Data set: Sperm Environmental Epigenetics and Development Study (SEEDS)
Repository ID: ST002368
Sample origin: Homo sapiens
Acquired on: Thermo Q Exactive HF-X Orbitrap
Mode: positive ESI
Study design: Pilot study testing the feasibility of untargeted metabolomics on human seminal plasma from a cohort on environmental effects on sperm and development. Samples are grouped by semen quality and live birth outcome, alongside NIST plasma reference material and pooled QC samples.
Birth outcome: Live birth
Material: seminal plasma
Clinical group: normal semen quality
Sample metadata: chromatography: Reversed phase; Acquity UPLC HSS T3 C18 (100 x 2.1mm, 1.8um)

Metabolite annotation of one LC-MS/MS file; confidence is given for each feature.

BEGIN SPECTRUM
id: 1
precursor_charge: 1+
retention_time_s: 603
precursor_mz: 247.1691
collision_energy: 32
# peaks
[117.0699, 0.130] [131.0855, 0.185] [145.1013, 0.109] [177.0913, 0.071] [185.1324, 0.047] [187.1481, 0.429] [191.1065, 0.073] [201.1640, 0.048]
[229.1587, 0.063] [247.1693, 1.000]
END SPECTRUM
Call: The ion is C16H23O2+.
Peak formulas, by exact mass: 247.1693 C16H23O2+ (precursor) | 229.1587 C16H21O+ | 201.1640 C15H21+ | 191.1065 C12H15O2+ | 187.1481 C14H19+ | 185.1324 C14H17+ | 177.0913 C11H13O2+ | 145.1013 C11H13+ | 131.0855 C10H11+ | 117.0699 C9H9+

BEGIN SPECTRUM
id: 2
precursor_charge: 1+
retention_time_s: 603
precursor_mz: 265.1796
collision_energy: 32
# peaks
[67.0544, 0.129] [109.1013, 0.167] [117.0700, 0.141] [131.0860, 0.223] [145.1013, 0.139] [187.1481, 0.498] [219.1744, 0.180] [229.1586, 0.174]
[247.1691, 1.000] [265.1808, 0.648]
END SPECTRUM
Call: The ion is C16H25O3+.
Peak formulas, by exact mass: 265.1808 C16H25O3+ (precursor) | 247.1691 C16H23O2+ | 229.1586 C16H21O+ | 219.1744 C15H23O+ | 187.1481 C14H19+ | 145.1013 C11H13+ | 131.0860 C10H11+ | 117.0700 C9H9+ | 109.1013 C8H13+ | 67.0544 C5H7+

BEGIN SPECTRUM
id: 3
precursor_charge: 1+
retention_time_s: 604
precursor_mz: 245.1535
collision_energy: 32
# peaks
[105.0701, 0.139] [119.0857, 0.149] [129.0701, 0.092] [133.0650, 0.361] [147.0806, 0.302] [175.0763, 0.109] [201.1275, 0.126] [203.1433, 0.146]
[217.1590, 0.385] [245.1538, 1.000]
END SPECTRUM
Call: The ion is C16H21O2+.
Peak formulas, by exact mass: 245.1538 C16H21O2+ (precursor) | 217.1590 C15H21O+ | 203.1433 C14H19O+ | 201.1275 C14H17O+ | 175.0763 C11H11O2+ | 147.0806 C10H11O+ | 133.0650 C9H9O+ | 129.0701 C10H9+ | 119.0857 C9H11+ | 105.0701 C8H9+

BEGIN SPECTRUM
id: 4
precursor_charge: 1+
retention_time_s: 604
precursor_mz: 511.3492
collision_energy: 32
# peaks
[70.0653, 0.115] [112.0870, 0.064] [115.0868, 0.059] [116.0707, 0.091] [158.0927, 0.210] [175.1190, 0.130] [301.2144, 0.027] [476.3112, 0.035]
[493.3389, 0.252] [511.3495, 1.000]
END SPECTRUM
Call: C26H47N4O6+; most likely C26H46N4O6 as [M+H]+. No structure assigned.
Peak formulas, by exact mass: 511.3495 C26H47N4O6+ (precursor) | 493.3389 C26H45N4O5+ | 476.3112 C26H42N3O5+ | 301.2144 C18H27N3O+• | 175.1190 C6H15N4O2+ | 158.0927 C6H12N3O2+ | 116.0707 C5H10NO2+ | 115.0868 C5H11N2O+ | 112.0870 C5H10N3+ | 70.0653 C4H8N+
Candidates for C26H46N4O6 [M+H]+, with the chance of each: CCCCCC(O)C=CC1C(O)CC(=O)C1CCCCCCC(=O)NC(CCCNC(=N)N)C(=O)O (in silico) 9% | CCCCCC(O)C=CC1C2CC(OO2)C1CCCCCCC(=O)NC(CCCNC(=N)N)C(=O)O (in silico) 3% | other 88%

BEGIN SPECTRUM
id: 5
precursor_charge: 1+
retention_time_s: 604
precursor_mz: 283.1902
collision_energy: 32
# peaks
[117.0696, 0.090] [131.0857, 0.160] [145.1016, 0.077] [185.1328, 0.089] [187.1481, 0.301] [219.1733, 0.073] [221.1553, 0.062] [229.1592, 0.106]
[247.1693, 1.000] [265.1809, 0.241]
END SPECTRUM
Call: The ion is C16H27O4+.
Peak formulas, by exact mass: 265.1809 C16H25O3+ | 247.1693 C16H23O2+ | 229.1592 C16H21O+ | 187.1481 C14H19+ | 185.1328 C14H17+ | 145.1016 C11H13+ | 131.0857 C10H11+ | 117.0696 C9H9+

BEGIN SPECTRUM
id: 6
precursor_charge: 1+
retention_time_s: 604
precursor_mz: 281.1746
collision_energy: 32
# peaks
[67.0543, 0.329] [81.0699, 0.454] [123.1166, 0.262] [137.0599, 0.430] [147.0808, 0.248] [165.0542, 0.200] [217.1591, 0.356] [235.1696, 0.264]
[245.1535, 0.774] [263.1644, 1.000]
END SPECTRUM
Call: C16H25O4+; most likely C16H24O4 as [M+H]+. No structure assigned.
Peak formulas, by exact mass: 263.1644 C16H23O3+ | 245.1535 C16H21O2+ | 235.1696 C15H23O2+ | 217.1591 C15H21O+ | 165.0542 C9H9O3+ | 147.0808 C10H11O+ | 137.0599 C8H9O2+ | 123.1166 C9H15+ | 81.0699 C6H9+ | 67.0543 C5H7+
Candidates, with the chance of each: CC1CCCC=CC2CC(O)CC2C(O)C=CC(=O)O1 as [M+H]+ 31% | Tetranor-PGE1, CCCCCC(O)C=CC1C(O)CC(=O)C1CCC(=O)O as [M+H-H2O]+ 4% | other 65%

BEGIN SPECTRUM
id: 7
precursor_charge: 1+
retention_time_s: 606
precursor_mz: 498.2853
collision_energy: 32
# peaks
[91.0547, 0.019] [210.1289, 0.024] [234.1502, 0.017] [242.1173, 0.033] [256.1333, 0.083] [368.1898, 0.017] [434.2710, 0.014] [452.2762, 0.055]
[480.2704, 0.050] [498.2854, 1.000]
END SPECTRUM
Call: C29H40NO6+; most likely C29H39NO6 as [M+H]+. No structure assigned.
Peak formulas, by exact mass: 498.2854 C29H40NO6+ (precursor) | 434.2710 C28H36NO3+ | 256.1333 C16H18NO2+ | 242.1173 C15H16NO2+ | 210.1289 C15H16N+ | 91.0547 C7H7+

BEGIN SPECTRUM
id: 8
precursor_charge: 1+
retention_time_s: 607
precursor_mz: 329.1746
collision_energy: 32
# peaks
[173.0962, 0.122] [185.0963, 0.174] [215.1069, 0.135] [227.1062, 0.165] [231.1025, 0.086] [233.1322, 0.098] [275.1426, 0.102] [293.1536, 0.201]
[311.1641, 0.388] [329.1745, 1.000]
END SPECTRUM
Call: The ion is C20H25O4+.
Peak formulas, by exact mass: 329.1745 C20H25O4+ (precursor) | 311.1641 C20H23O3+ | 293.1536 C20H21O2+ | 275.1426 C20H19O+ | 233.1322 C18H17+ | 231.1025 C14H15O3+ | 227.1062 C15H15O2+ | 215.1069 C14H15O2+ | 185.0963 C13H13O+ | 173.0962 C12H13O+

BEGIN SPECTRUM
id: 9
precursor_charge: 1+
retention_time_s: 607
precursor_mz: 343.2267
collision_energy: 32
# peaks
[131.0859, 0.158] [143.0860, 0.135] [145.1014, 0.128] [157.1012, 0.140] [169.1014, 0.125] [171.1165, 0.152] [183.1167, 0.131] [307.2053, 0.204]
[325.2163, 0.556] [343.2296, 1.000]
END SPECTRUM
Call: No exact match. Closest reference: Gitoxigenin, CC12CCC(O)CC1CCC1C2CCC2(C)C(C3=CC(=O)OC3)C(O)CC12O ([M+H-H2O]+ 373.2373), shifted by -30.0106 (-CH2O). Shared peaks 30, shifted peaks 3. That gives C22H31O3+. The scaffold is a hypothesis.
Peak formulas, by exact mass: 343.2296 C22H31O3+ (precursor) | 325.2163 C22H29O2+ | 307.2053 C22H27O+ | 183.1167 C14H15+ | 171.1165 C13H15+ | 169.1014 C13H13+ | 157.1012 C12H13+ | 145.1014 C11H13+ | 143.0860 C11H11+ | 131.0859 C10H11+

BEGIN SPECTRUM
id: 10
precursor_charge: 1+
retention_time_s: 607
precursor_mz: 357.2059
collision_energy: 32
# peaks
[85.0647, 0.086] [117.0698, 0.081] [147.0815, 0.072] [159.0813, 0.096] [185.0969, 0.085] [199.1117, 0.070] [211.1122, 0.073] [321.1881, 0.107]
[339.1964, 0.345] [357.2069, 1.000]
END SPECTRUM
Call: The ion is C22H29O4+.
Peak formulas, by exact mass: 357.2069 C22H29O4+ (precursor) | 339.1964 C22H27O3+ | 211.1122 C15H15O+ | 199.1117 C14H15O+ | 185.0969 C13H13O+ | 159.0813 C11H11O+ | 147.0815 C10H11O+ | 117.0698 C9H9+ | 85.0647 C5H9O+

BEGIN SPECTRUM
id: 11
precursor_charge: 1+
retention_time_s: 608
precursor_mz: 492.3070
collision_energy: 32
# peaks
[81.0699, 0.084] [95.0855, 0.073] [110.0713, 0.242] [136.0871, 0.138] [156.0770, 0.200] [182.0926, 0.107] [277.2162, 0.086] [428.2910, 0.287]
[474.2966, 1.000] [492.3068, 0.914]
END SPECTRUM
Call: The ion is C26H42N3O6+.
Peak formulas, by exact mass: 492.3068 C26H42N3O6+ (precursor) | 474.2966 C26H40N3O5+ | 428.2910 C25H38N3O3+ | 277.2162 C18H29O2+ | 182.0926 C8H12N3O2+ | 156.0770 C6H10N3O2+ | 136.0871 C7H10N3+ | 110.0713 C5H8N3+ | 95.0855 C7H11+ | 81.0699 C6H9+

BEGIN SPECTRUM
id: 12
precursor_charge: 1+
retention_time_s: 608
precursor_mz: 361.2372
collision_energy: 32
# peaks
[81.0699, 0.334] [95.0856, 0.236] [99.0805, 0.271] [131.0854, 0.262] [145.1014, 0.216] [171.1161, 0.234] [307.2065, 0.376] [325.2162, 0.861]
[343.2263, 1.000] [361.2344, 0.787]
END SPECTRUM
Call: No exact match. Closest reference: Gitoxigenin, CC12CCC(O)CC1CCC1C2CCC2(C)C(C3=CC(=O)OC3)C(O)CC12O ([M+H-H2O]+ 373.2373), shifted by -12.0000 (-C). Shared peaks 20, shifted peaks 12. Ion formula C22H33O4+. The scaffold is a hypothesis.
Peak formulas, by exact mass: 361.2344 C22H33O4+ (precursor) | 343.2263 C22H31O3+ | 325.2162 C22H29O2+ | 307.2065 C22H27O+ | 171.1161 C13H15+ | 145.1014 C11H13+ | 131.0854 C10H11+ | 95.0856 C7H11+ | 81.0699 C6H9+

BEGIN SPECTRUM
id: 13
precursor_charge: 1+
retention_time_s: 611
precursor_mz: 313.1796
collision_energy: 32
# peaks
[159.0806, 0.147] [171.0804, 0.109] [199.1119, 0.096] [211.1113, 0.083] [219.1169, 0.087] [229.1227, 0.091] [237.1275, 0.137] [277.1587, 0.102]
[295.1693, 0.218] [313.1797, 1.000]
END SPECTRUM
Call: The ion is C20H25O3+.
Peak formulas, by exact mass: 313.1797 C20H25O3+ (precursor) | 295.1693 C20H23O2+ | 277.1587 C20H21O+ | 237.1275 C17H17O+ | 229.1227 C15H17O2+ | 219.1169 C17H15+ | 211.1113 C15H15O+ | 199.1119 C14H15O+ | 171.0804 C12H11O+ | 159.0806 C11H11O+

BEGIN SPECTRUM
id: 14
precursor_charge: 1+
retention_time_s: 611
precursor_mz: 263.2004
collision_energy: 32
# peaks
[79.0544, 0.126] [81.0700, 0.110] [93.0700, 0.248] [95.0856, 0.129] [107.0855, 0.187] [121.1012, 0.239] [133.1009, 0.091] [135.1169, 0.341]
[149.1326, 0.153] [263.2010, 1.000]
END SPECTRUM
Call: The ion is C17H27O2+.
Peak formulas, by exact mass: 263.2010 C17H27O2+ (precursor) | 149.1326 C11H17+ | 135.1169 C10H15+ | 133.1009 C10H13+ | 121.1012 C9H13+ | 107.0855 C8H11+ | 95.0856 C7H11+ | 93.0700 C7H9+ | 81.0700 C6H9+ | 79.0544 C6H7+

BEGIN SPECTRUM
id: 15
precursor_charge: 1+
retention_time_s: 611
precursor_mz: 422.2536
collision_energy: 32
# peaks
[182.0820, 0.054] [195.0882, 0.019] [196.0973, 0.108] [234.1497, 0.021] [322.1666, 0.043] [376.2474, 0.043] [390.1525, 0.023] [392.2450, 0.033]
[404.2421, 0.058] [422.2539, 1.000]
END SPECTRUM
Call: The ion is C23H36NO6+.
Peak formulas, by exact mass: 422.2539 C23H36NO6+ (precursor) | 404.2421 C23H34NO5+ | 376.2474 C22H34NO4+ | 234.1497 C14H20NO2+ | 196.0973 C10H14NO3+ | 182.0820 C9H12NO3+

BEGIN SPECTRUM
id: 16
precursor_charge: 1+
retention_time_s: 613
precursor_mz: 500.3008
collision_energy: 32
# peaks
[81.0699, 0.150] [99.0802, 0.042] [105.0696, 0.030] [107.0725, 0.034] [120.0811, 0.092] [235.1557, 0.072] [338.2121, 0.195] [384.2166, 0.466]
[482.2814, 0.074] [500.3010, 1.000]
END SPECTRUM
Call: The ion is C29H42NO6+.
Peak formulas, by exact mass: 500.3010 C29H42NO6+ (precursor) | 384.2166 C23H30NO4+ | 338.2121 C22H28NO2+ | 120.0811 C8H10N+ | 105.0696 C8H9+ | 99.0802 C6H11O+ | 81.0699 C6H9+

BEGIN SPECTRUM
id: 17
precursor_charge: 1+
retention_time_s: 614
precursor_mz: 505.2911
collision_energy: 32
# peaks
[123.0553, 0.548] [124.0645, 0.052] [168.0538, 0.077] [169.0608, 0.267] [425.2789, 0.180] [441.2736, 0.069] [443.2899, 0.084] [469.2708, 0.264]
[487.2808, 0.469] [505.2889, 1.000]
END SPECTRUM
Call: The ion is C27H41N2O7+.
Peak formulas, by exact mass: 505.2889 C27H41N2O7+ (precursor) | 487.2808 C27H39N2O6+ | 469.2708 C27H37N2O5+ | 443.2899 C26H39N2O4+ | 441.2736 C26H37N2O4+ | 425.2789 C26H37N2O3+ | 169.0608 C7H9N2O3+ | 168.0538 C7H8N2O3+• | 123.0553 C6H7N2O+

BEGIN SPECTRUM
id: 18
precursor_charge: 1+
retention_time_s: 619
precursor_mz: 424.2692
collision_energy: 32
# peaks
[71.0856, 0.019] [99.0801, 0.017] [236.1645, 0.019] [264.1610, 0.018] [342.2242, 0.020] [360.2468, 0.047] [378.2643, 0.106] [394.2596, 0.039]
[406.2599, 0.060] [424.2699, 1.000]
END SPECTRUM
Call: The ion is C23H38NO6+.
Peak formulas, by exact mass: 424.2699 C23H38NO6+ (precursor) | 406.2599 C23H36NO5+ | 394.2596 C22H36NO5+ | 378.2643 C22H36NO4+ | 236.1645 C14H22NO2+ | 99.0801 C6H11O+ | 71.0856 C5H11+

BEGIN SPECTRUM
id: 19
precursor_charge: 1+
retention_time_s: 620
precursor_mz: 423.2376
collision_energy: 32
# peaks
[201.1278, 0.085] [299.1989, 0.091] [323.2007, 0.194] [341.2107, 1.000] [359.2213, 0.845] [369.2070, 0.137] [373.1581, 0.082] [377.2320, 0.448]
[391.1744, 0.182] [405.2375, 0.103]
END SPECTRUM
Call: The ion is C23H35O7+.
Peak formulas, by exact mass: 377.2320 C22H33O5+ | 369.2070 C23H29O4+ | 359.2213 C22H31O4+ | 341.2107 C22H29O3+ | 323.2007 C22H27O2+ | 201.1278 C14H17O+

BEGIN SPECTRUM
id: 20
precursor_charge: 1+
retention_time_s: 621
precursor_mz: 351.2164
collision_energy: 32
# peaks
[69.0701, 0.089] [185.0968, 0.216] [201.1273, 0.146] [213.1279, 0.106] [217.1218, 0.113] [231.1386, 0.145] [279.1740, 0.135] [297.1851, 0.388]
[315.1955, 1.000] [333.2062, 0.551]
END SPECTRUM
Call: C20H31O5+; most likely C20H30O5 as [M+H]+. No structure assigned.
Peak formulas, by exact mass: 333.2062 C20H29O4+ | 315.1955 C20H27O3+ | 297.1851 C20H25O2+ | 279.1740 C20H23O+ | 231.1386 C15H19O2+ | 217.1218 C14H17O2+ | 201.1273 C14H17O+ | 185.0968 C13H13O+ | 69.0701 C5H9+
